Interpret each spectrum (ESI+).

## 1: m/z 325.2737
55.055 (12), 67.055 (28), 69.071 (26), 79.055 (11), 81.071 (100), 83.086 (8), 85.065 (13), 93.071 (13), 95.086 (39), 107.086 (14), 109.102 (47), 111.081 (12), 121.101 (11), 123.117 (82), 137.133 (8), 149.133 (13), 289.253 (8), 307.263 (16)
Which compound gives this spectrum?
Level 3: related to FA 20:2, with +O (+15.9949 Da). So [M+H]+ of C20H36O3. Reads as an extra oxygen (hydroxylated or oxidized form). The scaffold is a hypothesis. CE 27.5.
Peak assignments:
  m/z 307.263 C20H35O2+
  m/z 289.253 C20H33O+
  m/z 149.133 C11H17+
  m/z 137.133 C10H17+
  m/z 123.117 C9H15+
  m/z 121.101 C9H13+
  m/z 111.081 C7H11O+
  m/z 109.102 C8H13+
  m/z 107.086 C8H11+
  m/z 95.086 C7H11+
  m/z 93.071 C7H9+
  m/z 85.065 C5H9O+
  m/z 83.086 C6H11+
  m/z 81.071 C6H9+
  m/z 79.055 C6H7+
  m/z 67.055 C5H7+

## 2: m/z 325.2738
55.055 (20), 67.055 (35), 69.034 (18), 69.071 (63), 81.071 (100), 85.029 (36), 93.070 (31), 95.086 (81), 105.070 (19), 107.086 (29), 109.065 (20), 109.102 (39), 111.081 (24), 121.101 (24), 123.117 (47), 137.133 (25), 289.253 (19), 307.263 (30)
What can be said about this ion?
Ion formula C20H37O3+; adduct and structure open. Estimated probability 0.99. CE 27.5.
Peak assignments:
  m/z 307.263 C20H35O2+
  m/z 289.253 C20H33O+
  m/z 137.133 C10H17+
  m/z 123.117 C9H15+
  m/z 121.101 C9H13+
  m/z 111.081 C7H11O+
  m/z 109.102 C8H13+
  m/z 109.065 C7H9O+
  m/z 107.086 C8H11+
  m/z 105.070 C8H9+
  m/z 95.086 C7H11+
  m/z 93.070 C7H9+
  m/z 85.029 C4H5O2+
  m/z 81.071 C6H9+
  m/z 69.071 C5H9+
  m/z 69.034 C4H5O+
  m/z 67.055 C5H7+
  m/z 55.055 C4H7+

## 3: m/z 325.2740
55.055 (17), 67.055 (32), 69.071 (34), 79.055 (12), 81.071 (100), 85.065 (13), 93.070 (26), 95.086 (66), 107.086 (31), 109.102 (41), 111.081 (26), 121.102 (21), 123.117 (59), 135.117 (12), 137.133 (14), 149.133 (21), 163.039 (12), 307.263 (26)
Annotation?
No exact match. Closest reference: FA 18:1;O2 ([M+H-H2O]+ 297.2424), shifted by +28.0313 (+C2H4). That gives C20H37O3+. Suggests C2H4 more (chain two carbons longer, or two methyls). Treat the relationship as a lead only. CE 27.5.
Peak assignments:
  m/z 307.263 C20H35O2+
  m/z 149.133 C11H17+
  m/z 137.133 C10H17+
  m/z 135.117 C10H15+
  m/z 123.117 C9H15+
  m/z 121.102 C9H13+
  m/z 111.081 C7H11O+
  m/z 109.102 C8H13+
  m/z 107.086 C8H11+
  m/z 95.086 C7H11+
  m/z 93.070 C7H9+
  m/z 85.065 C5H9O+
  m/z 81.071 C6H9+
  m/z 79.055 C6H7+
  m/z 69.071 C5H9+
  m/z 67.055 C5H7+
  m/z 55.055 C4H7+

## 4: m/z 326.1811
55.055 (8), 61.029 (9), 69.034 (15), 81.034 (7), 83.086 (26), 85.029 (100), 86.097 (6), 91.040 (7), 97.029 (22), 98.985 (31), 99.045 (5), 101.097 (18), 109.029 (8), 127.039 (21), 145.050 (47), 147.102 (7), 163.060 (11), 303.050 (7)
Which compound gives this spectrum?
Likely formula C13H24O8 ([M+NH4]+, ion C13H28NO8+). Estimated probability 0.94. CE 27.5.
Peak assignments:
  m/z 163.060 C6H11O5+
  m/z 147.102 C7H15O3+
  m/z 145.050 C6H9O4+
  m/z 127.039 C6H7O3+
  m/z 109.029 C6H5O2+
  m/z 101.097 C6H13O+
  m/z 99.045 C5H7O2+
  m/z 97.029 C5H5O2+
  m/z 91.040 C3H7O3+
  m/z 85.029 C4H5O2+
  m/z 83.086 C6H11+
  m/z 81.034 C5H5O+
  m/z 69.034 C4H5O+
  m/z 61.029 C2H5O2+
  m/z 55.055 C4H7+

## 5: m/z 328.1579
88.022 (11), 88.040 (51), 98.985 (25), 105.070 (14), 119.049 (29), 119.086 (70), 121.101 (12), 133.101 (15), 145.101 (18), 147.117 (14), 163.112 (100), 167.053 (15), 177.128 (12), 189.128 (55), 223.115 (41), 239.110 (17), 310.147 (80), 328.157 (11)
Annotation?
Ion formula C16H26NO4S+; adduct and structure open. Estimated probability 0.99. CE 27.5.
Peak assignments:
  m/z 328.157 C16H26NO4S+ precursor
  m/z 310.147 C16H24NO3S+
  m/z 239.110 C13H19O2S+
  m/z 223.115 C13H19OS+
  m/z 189.128 C13H17O+
  m/z 177.128 C12H17O+
  m/z 167.053 C9H11OS+
  m/z 163.112 C11H15O+
  m/z 147.117 C11H15+
  m/z 145.101 C11H13+
  m/z 133.101 C10H13+
  m/z 121.101 C9H13+
  m/z 119.086 C9H11+
  m/z 119.049 C8H7O+
  m/z 105.070 C8H9+
  m/z 88.040 C3H6NO2+
  m/z 88.022 C3H6NS+

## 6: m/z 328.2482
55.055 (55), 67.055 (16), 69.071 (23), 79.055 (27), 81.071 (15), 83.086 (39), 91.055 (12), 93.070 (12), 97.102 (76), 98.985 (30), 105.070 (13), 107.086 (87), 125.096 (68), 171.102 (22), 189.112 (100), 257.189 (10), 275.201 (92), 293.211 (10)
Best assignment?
Ion formula C18H34NO4+; adduct and structure open. Estimated probability 0.93. CE 27.5.
Peak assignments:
  m/z 293.211 C18H29O3+
  m/z 275.201 C18H27O2+
  m/z 189.112 C9H17O4+
  m/z 171.102 C9H15O3+
  m/z 125.096 C8H13O+
  m/z 107.086 C8H11+
  m/z 105.070 C8H9+
  m/z 97.102 C7H13+
  m/z 93.070 C7H9+
  m/z 91.055 C7H7+
  m/z 83.086 C6H11+
  m/z 81.071 C6H9+
  m/z 79.055 C6H7+
  m/z 69.071 C5H9+
  m/z 67.055 C5H7+
  m/z 55.055 C4H7+

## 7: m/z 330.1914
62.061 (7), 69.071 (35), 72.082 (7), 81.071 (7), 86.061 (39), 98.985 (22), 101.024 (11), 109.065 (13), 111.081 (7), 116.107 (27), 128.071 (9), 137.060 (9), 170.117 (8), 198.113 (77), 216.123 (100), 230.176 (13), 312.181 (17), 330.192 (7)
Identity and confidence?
Likely formula C16H27NO6 ([M+H]+, ion C16H28NO6+). Estimated probability 0.75. CE 27.5.
Peak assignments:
  m/z 330.192 C16H28NO6+ precursor
  m/z 312.181 C16H26NO5+
  m/z 230.176 C12H24NO3+
  m/z 216.123 C10H18NO4+
  m/z 198.113 C10H16NO3+
  m/z 170.117 C9H16NO2+
  m/z 137.060 C8H9O2+
  m/z 128.071 C6H10NO2+
  m/z 116.107 C6H14NO+
  m/z 111.081 C7H11O+
  m/z 109.065 C7H9O+
  m/z 101.024 C4H5O3+
  m/z 86.061 C4H8NO+
  m/z 81.071 C6H9+
  m/z 72.082 C4H10N+
  m/z 69.071 C5H9+
  m/z 62.061 C2H8NO+

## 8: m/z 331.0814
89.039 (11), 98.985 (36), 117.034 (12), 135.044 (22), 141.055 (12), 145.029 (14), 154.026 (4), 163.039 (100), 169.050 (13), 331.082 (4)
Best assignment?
Ion formula C17H15O7+; adduct and structure open. Estimated probability 0.98. CE 27.5.
Peak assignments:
  m/z 331.082 C17H15O7+ precursor
  m/z 169.050 C8H9O4+
  m/z 163.039 C9H7O3+
  m/z 145.029 C9H5O2+
  m/z 141.055 C7H9O3+
  m/z 135.044 C8H7O2+
  m/z 117.034 C8H5O+
  m/z 89.039 C7H5+

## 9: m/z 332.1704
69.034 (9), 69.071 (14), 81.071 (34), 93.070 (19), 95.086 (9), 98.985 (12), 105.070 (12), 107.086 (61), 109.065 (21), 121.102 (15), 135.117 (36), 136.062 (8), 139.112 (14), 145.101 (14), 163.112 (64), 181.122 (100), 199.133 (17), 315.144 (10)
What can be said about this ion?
Likely formula C15H22O7 ([M+NH4]+, ion C15H26NO7+). Estimated probability 0.89. CE 27.5.
Peak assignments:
  m/z 315.144 C15H23O7+
  m/z 199.133 C11H19O3+
  m/z 181.122 C11H17O2+
  m/z 163.112 C11H15O+
  m/z 145.101 C11H13+
  m/z 139.112 C9H15O+
  m/z 135.117 C10H15+
  m/z 121.102 C9H13+
  m/z 109.065 C7H9O+
  m/z 107.086 C8H11+
  m/z 105.070 C8H9+
  m/z 95.086 C7H11+
  m/z 93.070 C7H9+
  m/z 81.071 C6H9+
  m/z 69.071 C5H9+
  m/z 69.034 C4H5O+

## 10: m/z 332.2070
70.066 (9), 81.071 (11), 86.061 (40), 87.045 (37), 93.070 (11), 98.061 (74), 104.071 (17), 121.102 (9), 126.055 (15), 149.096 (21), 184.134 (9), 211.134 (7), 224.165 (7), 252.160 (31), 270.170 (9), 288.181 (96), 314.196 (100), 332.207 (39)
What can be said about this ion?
Likely formula C16H29NO6 ([M+H]+, ion C16H30NO6+). Class: Carboxylic acids and derivatives. Estimated probability 0.87. CE 27.5.
Peak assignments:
  m/z 332.207 C16H30NO6+ precursor
  m/z 314.196 C16H28NO5+
  m/z 288.181 C14H26NO5+
  m/z 270.170 C14H24NO4+
  m/z 252.160 C14H22NO3+
  m/z 224.165 C13H22NO2+
  m/z 211.134 C12H19O3+
  m/z 184.134 C10H18NO2+
  m/z 149.096 C10H13O+
  m/z 126.055 C6H8NO2+
  m/z 121.102 C9H13+
  m/z 104.071 C4H10NO2+
  m/z 98.061 C5H8NO+
  m/z 93.070 C7H9+
  m/z 87.045 C4H7O2+
  m/z 86.061 C4H8NO+
  m/z 81.071 C6H9+
  m/z 70.066 C4H8N+

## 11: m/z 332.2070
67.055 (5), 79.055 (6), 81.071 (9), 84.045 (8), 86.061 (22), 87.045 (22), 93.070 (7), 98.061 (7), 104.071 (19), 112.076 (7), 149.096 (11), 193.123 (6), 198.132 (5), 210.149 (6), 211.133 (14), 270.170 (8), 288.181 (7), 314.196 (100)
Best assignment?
Likely formula C16H29NO6 ([M+H]+, ion C16H30NO6+). Estimated probability 0.78. CE 27.5.
Peak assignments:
  m/z 314.196 C16H28NO5+
  m/z 288.181 C14H26NO5+
  m/z 270.170 C14H24NO4+
  m/z 211.133 C12H19O3+
  m/z 210.149 C12H20NO2+
  m/z 149.096 C10H13O+
  m/z 112.076 C6H10NO+
  m/z 104.071 C4H10NO2+
  m/z 98.061 C5H8NO+
  m/z 93.070 C7H9+
  m/z 87.045 C4H7O2+
  m/z 86.061 C4H8NO+
  m/z 84.045 C4H6NO+
  m/z 81.071 C6H9+
  m/z 79.055 C6H7+
  m/z 67.055 C5H7+

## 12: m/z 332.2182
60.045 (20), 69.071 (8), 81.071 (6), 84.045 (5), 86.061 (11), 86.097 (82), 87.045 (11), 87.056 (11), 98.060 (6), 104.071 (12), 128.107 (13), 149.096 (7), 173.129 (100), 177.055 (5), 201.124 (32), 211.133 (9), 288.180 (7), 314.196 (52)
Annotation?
Likely formula C15H29N3O5 ([M+H]+, ion C15H30N3O5+). Estimated probability 0.99. CE 27.5.
Chance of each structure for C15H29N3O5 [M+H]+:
  Ser-Ile-Ile, CCC(C)C(NC(=O)C(NC(=O)C(N)CO)C(C)CC)C(=O)O: 8%
  Ser-Ile-Leu, CCC(C)C(NC(=O)C(N)CO)C(=O)NC(CC(C)C)C(=O)O: 6%
  Ser-Leu-Leu, CC(C)CC(NC(=O)C(CC(C)C)NC(=O)C(N)CO)C(=O)O: 4%
  something else: 82%
Peak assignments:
  m/z 211.133 C12H19O3+
  m/z 201.124 C9H17N2O3+
  m/z 177.055 C10H9O3+
  m/z 173.129 C8H17N2O2+
  m/z 149.096 C10H13O+
  m/z 128.107 C7H14NO+
  m/z 104.071 C4H10NO2+
  m/z 98.060 C5H8NO+
  m/z 87.056 C3H7N2O+
  m/z 87.045 C4H7O2+
  m/z 86.097 C5H12N+
  m/z 86.061 C4H8NO+
  m/z 84.045 C4H6NO+
  m/z 81.071 C6H9+
  m/z 69.071 C5H9+
  m/z 60.045 C2H6NO+

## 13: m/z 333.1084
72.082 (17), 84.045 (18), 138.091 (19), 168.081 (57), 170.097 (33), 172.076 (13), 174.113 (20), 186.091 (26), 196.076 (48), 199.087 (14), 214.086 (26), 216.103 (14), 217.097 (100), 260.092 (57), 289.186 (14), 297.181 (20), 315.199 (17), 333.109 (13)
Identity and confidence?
Likely formula C16H16N2O6 ([M+H]+, ion C16H17N2O6+). Estimated probability 0.95. CE 27.5.
Chance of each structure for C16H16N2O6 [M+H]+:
  O=C(O)CCC1(C(=O)O)NC(C(=O)O)Cc2c1[nH]c1ccccc21: 31%
  something else: 69%
Peak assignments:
  m/z 333.109 C16H17N2O6+ precursor
  m/z 260.092 C14H14NO4+
  m/z 217.097 C12H13N2O2+
  m/z 216.103 C13H14NO2+
  m/z 214.086 C13H12NO2+
  m/z 199.087 C12H11N2O+
  m/z 196.076 C13H10NO+
  m/z 186.091 C12H12NO+
  m/z 172.076 C11H10NO+
  m/z 170.097 C12H12N+
  m/z 168.081 C12H10N+
  m/z 138.091 C8H12NO+
  m/z 84.045 C4H6NO+
  m/z 72.082 C4H10N+

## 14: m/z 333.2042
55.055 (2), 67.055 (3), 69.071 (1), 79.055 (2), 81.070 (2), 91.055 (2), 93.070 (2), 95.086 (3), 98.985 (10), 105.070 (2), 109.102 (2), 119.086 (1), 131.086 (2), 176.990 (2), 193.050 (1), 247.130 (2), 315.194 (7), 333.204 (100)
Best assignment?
Likely formula C18H30O4 ([M+Na]+, ion C18H30NaO4+). Estimated probability 0.96. CE 27.5.
Peak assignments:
  m/z 333.204 C18H30NaO4+ precursor
  m/z 315.194 C18H28NaO3+
  m/z 131.086 C10H11+
  m/z 119.086 C9H11+
  m/z 109.102 C8H13+
  m/z 105.070 C8H9+
  m/z 95.086 C7H11+
  m/z 93.070 C7H9+
  m/z 91.055 C7H7+
  m/z 81.070 C6H9+
  m/z 79.055 C6H7+
  m/z 69.071 C5H9+
  m/z 67.055 C5H7+
  m/z 55.055 C4H7+

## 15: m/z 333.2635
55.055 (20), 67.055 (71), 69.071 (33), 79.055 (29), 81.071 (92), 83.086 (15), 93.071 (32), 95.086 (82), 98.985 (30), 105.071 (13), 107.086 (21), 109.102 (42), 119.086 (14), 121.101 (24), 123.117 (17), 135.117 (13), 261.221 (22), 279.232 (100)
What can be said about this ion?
Likely formula C18H36O5 ([M+H]+, ion C18H37O5+). Class: Fatty Acyls. Estimated probability 0.97. CE 27.5.
Chance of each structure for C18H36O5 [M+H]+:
  CCCCCC(O)C(O)CC(O)CCCCCCCCC(=O)O (in silico): 5%
  9,10,13-trihydroxystearic acid, CCCCCC(O)CCC(O)C(O)CCCCCCCC(=O)O: 4%
  9,12,13-trihydroxyoctadecanoic acid, CCCCCC(O)C(O)CCC(O)CCCCCCCC(=O)O (in silico): 3%
  something else: 88%
Peak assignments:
  m/z 279.232 C18H31O2+
  m/z 261.221 C18H29O+
  m/z 135.117 C10H15+
  m/z 123.117 C9H15+
  m/z 121.101 C9H13+
  m/z 119.086 C9H11+
  m/z 109.102 C8H13+
  m/z 107.086 C8H11+
  m/z 105.071 C8H9+
  m/z 95.086 C7H11+
  m/z 93.071 C7H9+
  m/z 83.086 C6H11+
  m/z 81.071 C6H9+
  m/z 79.055 C6H7+
  m/z 69.071 C5H9+
  m/z 67.055 C5H7+
  m/z 55.055 C4H7+

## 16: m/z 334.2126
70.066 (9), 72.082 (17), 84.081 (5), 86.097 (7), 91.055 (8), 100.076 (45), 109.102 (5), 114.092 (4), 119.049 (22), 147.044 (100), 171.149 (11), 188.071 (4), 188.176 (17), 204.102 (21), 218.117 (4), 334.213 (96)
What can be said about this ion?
Likely formula C18H27N3O3 ([M+H]+, ion C18H28N3O3+). Class: Cinnamic acids and derivatives. Estimated probability 0.95. CE 27.5.
Chance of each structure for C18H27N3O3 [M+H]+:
  CC(=O)NCCCNCCCCNC(=O)C=Cc1ccc(O)cc1 (in silico): 19%
  something else: 81%
Peak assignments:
  m/z 334.213 C18H28N3O3+ precursor
  m/z 218.117 C13H16NO2+
  m/z 204.102 C12H14NO2+
  m/z 188.176 C9H22N3O+
  m/z 188.071 C11H10NO2+
  m/z 171.149 C9H19N2O+
  m/z 147.044 C9H7O2+
  m/z 119.049 C8H7O+
  m/z 114.092 C6H12NO+
  m/z 109.102 C8H13+
  m/z 100.076 C5H10NO+
  m/z 91.055 C7H7+
  m/z 86.097 C5H12N+
  m/z 84.081 C5H10N+
  m/z 72.082 C4H10N+
  m/z 70.066 C4H8N+

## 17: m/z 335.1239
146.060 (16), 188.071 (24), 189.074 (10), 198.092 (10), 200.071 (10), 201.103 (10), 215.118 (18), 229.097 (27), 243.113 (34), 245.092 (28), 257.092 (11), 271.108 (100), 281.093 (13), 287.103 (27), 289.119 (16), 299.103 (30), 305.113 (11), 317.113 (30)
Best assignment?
Likely formula C16H18N2O6 ([M+H]+, ion C16H19N2O6+). Estimated probability 0.82. CE 27.5.
Peak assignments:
  m/z 317.113 C16H17N2O5+
  m/z 305.113 C15H17N2O5+
  m/z 299.103 C16H15N2O4+
  m/z 289.119 C15H17N2O4+
  m/z 287.103 C15H15N2O4+
  m/z 281.093 C16H13N2O3+
  m/z 271.108 C15H15N2O3+
  m/z 257.092 C14H13N2O3+
  m/z 245.092 C13H13N2O3+
  m/z 243.113 C14H15N2O2+
  m/z 229.097 C13H13N2O2+
  m/z 215.118 C13H15N2O+
  m/z 201.103 C12H13N2O+
  m/z 200.071 C12H10NO2+
  m/z 198.092 C13H12NO+
  m/z 188.071 C11H10NO2+
  m/z 146.060 C9H8NO+

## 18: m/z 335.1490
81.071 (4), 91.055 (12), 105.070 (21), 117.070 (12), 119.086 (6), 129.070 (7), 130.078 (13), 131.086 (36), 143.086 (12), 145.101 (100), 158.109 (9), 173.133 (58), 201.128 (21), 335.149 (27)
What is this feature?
Ion formula C18H23O6+; adduct and structure open. Estimated probability 1.00. CE 27.5.
Peak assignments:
  m/z 335.149 C18H23O6+ precursor
  m/z 201.128 C14H17O+
  m/z 173.133 C13H17+
  m/z 145.101 C11H13+
  m/z 143.086 C11H11+
  m/z 131.086 C10H11+
  m/z 130.078 C10H10+•
  m/z 129.070 C10H9+
  m/z 119.086 C9H11+
  m/z 117.070 C9H9+
  m/z 105.070 C8H9+
  m/z 91.055 C7H7+
  m/z 81.071 C6H9+

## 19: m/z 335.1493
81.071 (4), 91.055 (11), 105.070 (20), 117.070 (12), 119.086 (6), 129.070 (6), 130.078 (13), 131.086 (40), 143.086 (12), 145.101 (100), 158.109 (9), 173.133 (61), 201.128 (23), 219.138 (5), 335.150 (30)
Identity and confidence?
Ion formula C18H23O6+; adduct and structure open. Estimated probability 1.00. CE 27.5.
Peak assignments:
  m/z 335.150 C18H23O6+ precursor
  m/z 219.138 C14H19O2+
  m/z 201.128 C14H17O+
  m/z 173.133 C13H17+
  m/z 145.101 C11H13+
  m/z 143.086 C11H11+
  m/z 131.086 C10H11+
  m/z 130.078 C10H10+•
  m/z 129.070 C10H9+
  m/z 119.086 C9H11+
  m/z 117.070 C9H9+
  m/z 105.070 C8H9+
  m/z 91.055 C7H7+
  m/z 81.071 C6H9+

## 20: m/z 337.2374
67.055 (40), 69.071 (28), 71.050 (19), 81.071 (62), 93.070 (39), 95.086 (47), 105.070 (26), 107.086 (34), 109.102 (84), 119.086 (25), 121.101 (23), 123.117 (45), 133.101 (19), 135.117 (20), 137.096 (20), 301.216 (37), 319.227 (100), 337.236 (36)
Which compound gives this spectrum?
Ion formula C20H33O4+; adduct and structure open. Estimated probability 1.00. CE 27.5.
Peak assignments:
  m/z 337.236 C20H33O4+ precursor
  m/z 319.227 C20H31O3+
  m/z 301.216 C20H29O2+
  m/z 137.096 C9H13O+
  m/z 135.117 C10H15+
  m/z 133.101 C10H13+
  m/z 123.117 C9H15+
  m/z 121.101 C9H13+
  m/z 119.086 C9H11+
  m/z 109.102 C8H13+
  m/z 107.086 C8H11+
  m/z 105.070 C8H9+
  m/z 95.086 C7H11+
  m/z 93.070 C7H9+
  m/z 81.071 C6H9+
  m/z 71.050 C4H7O+
  m/z 69.071 C5H9+
  m/z 67.055 C5H7+

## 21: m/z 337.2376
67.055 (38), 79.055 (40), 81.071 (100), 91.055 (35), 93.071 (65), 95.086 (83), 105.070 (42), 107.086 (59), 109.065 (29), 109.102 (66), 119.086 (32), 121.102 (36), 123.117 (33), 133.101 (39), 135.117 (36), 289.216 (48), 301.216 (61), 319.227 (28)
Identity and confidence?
Ion formula C20H33O4+; adduct and structure open. Estimated probability 1.00. CE 27.5.
Peak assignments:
  m/z 319.227 C20H31O3+
  m/z 301.216 C20H29O2+
  m/z 289.216 C19H29O2+
  m/z 135.117 C10H15+
  m/z 133.101 C10H13+
  m/z 123.117 C9H15+
  m/z 121.102 C9H13+
  m/z 119.086 C9H11+
  m/z 109.102 C8H13+
  m/z 109.065 C7H9O+
  m/z 107.086 C8H11+
  m/z 105.070 C8H9+
  m/z 95.086 C7H11+
  m/z 93.071 C7H9+
  m/z 91.055 C7H7+
  m/z 81.071 C6H9+
  m/z 79.055 C6H7+
  m/z 67.055 C5H7+

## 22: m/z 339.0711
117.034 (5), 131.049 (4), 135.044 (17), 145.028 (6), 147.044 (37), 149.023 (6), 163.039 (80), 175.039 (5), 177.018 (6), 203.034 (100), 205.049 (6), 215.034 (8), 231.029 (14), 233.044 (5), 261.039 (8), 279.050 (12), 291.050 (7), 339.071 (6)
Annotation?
Likely formula C15H14O9 ([M+H]+, ion C15H15O9+). Estimated probability 0.81. CE 27.5.
Peak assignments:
  m/z 339.071 C15H15O9+ precursor
  m/z 291.050 C14H11O7+
  m/z 279.050 C13H11O7+
  m/z 261.039 C13H9O6+
  m/z 231.029 C12H7O5+
  m/z 215.034 C12H7O4+
  m/z 205.049 C11H9O4+
  m/z 203.034 C11H7O4+
  m/z 177.018 C9H5O4+
  m/z 175.039 C10H7O3+
  m/z 163.039 C9H7O3+
  m/z 149.023 C8H5O3+
  m/z 147.044 C9H7O2+
  m/z 145.028 C9H5O2+
  m/z 135.044 C8H7O2+
  m/z 131.049 C9H7O+
  m/z 117.034 C8H5O+

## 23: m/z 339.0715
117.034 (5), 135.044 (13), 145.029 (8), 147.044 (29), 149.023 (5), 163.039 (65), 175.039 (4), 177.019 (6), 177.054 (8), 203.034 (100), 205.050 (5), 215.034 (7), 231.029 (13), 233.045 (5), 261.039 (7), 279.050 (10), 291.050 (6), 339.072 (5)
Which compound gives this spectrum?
Likely formula C15H14O9 ([M+H]+, ion C15H15O9+). Estimated probability 0.81. CE 27.5.
Peak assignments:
  m/z 339.072 C15H15O9+ precursor
  m/z 279.050 C13H11O7+
  m/z 261.039 C13H9O6+
  m/z 233.045 C12H9O5+
  m/z 231.029 C12H7O5+
  m/z 215.034 C12H7O4+
  m/z 205.050 C11H9O4+
  m/z 203.034 C11H7O4+
  m/z 177.054 C10H9O3+
  m/z 177.019 C9H5O4+
  m/z 175.039 C10H7O3+
  m/z 163.039 C9H7O3+
  m/z 149.023 C8H5O3+
  m/z 147.044 C9H7O2+
  m/z 145.029 C9H5O2+
  m/z 135.044 C8H7O2+
  m/z 117.034 C8H5O+

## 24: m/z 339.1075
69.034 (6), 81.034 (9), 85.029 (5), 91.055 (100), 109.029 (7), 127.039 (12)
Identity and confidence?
Ion formula C16H19O8+; adduct and structure open. Estimated probability 1.00. CE 27.5.
Peak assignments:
  m/z 127.039 C6H7O3+
  m/z 109.029 C6H5O2+
  m/z 91.055 C7H7+
  m/z 85.029 C4H5O2+
  m/z 81.034 C5H5O+
  m/z 69.034 C4H5O+

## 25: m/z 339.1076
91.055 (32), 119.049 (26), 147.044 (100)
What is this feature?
Ion formula C16H19O8+; adduct and structure open. Estimated probability 1.00. CE 27.5.
Peak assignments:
  m/z 147.044 C9H7O2+
  m/z 119.049 C8H7O+
  m/z 91.055 C7H7+

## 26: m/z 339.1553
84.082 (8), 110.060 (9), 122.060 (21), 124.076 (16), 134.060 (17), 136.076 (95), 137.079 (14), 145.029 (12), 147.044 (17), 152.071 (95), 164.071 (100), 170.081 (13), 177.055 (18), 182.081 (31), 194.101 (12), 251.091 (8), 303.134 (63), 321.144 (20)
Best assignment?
Ion formula C16H23N2O6+; adduct and structure open. Estimated probability 0.93. CE 27.5.
Peak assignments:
  m/z 321.144 C16H21N2O5+
  m/z 303.134 C16H19N2O4+
  m/z 251.091 C13H15O5+
  m/z 182.081 C9H12NO3+
  m/z 177.055 C10H9O3+
  m/z 170.081 C8H12NO3+
  m/z 164.071 C9H10NO2+
  m/z 152.071 C8H10NO2+
  m/z 147.044 C9H7O2+
  m/z 145.029 C9H5O2+
  m/z 136.076 C8H10NO+
  m/z 134.060 C8H8NO+
  m/z 124.076 C7H10NO+
  m/z 122.060 C7H8NO+
  m/z 110.060 C6H8NO+
  m/z 84.082 C5H10N+

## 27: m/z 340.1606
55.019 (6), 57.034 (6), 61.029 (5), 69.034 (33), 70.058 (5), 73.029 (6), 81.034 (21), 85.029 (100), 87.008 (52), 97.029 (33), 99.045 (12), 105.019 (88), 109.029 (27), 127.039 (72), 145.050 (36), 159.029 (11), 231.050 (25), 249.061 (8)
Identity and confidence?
Likely formula C13H22O9 ([M+NH4]+, ion C13H26NO9+). Estimated probability 0.99. CE 27.5.
Chance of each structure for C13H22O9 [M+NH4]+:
  CCCCOC1OC(COC(=O)CC(=O)O)C(O)C(O)C1O (in silico): 11%
  CC(C)COC1OC(COC(=O)CC(=O)O)C(O)C(O)C1O (in silico): 3%
  something else: 86%
Peak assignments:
  m/z 159.029 C6H7O5+
  m/z 145.050 C6H9O4+
  m/z 127.039 C6H7O3+
  m/z 109.029 C6H5O2+
  m/z 105.019 C3H5O4+
  m/z 99.045 C5H7O2+
  m/z 97.029 C5H5O2+
  m/z 87.008 C3H3O3+
  m/z 85.029 C4H5O2+
  m/z 81.034 C5H5O+
  m/z 73.029 C3H5O2+
  m/z 69.034 C4H5O+
  m/z 61.029 C2H5O2+
  m/z 57.034 C3H5O+
  m/z 55.019 C3H3O+

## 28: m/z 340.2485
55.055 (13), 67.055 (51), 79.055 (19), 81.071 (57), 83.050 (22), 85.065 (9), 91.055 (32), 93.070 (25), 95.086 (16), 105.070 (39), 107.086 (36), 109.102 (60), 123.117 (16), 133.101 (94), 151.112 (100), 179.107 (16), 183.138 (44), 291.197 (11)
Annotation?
Likely formula C19H30O4 ([M+NH4]+, ion C19H34NO4+). Estimated probability 0.96. CE 27.5.
Peak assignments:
  m/z 291.197 C18H27O3+
  m/z 183.138 C11H19O2+
  m/z 179.107 C11H15O2+
  m/z 151.112 C10H15O+
  m/z 133.101 C10H13+
  m/z 123.117 C9H15+
  m/z 109.102 C8H13+
  m/z 107.086 C8H11+
  m/z 105.070 C8H9+
  m/z 95.086 C7H11+
  m/z 93.070 C7H9+
  m/z 91.055 C7H7+
  m/z 85.065 C5H9O+
  m/z 83.050 C5H7O+
  m/z 81.071 C6H9+
  m/z 79.055 C6H7+
  m/z 67.055 C5H7+
  m/z 55.055 C4H7+

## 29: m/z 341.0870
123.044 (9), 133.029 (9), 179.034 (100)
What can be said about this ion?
C15H16O9, seen as [M+H]+. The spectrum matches Esculin, OCC1OC(Oc2cc3ccc(=O)oc3cc2O)C(O)C(O)C1O (MSI level 2). Ambiguous: Cichoriin (O=c1ccc2cc(O)c(OC3OC(CO)C(O)C(O)C3O)cc2o1) fits too. CE 27.5.
Peak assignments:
  m/z 179.034 C9H7O4+
  m/z 133.029 C8H5O2+
  m/z 123.044 C7H7O2+

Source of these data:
Species named by the depositors: Solanum nigrum
Mass spectrometer: Q Exactive
Study: Reference metabolome of Solanum nigrum, several tissues, redundant spectra removed
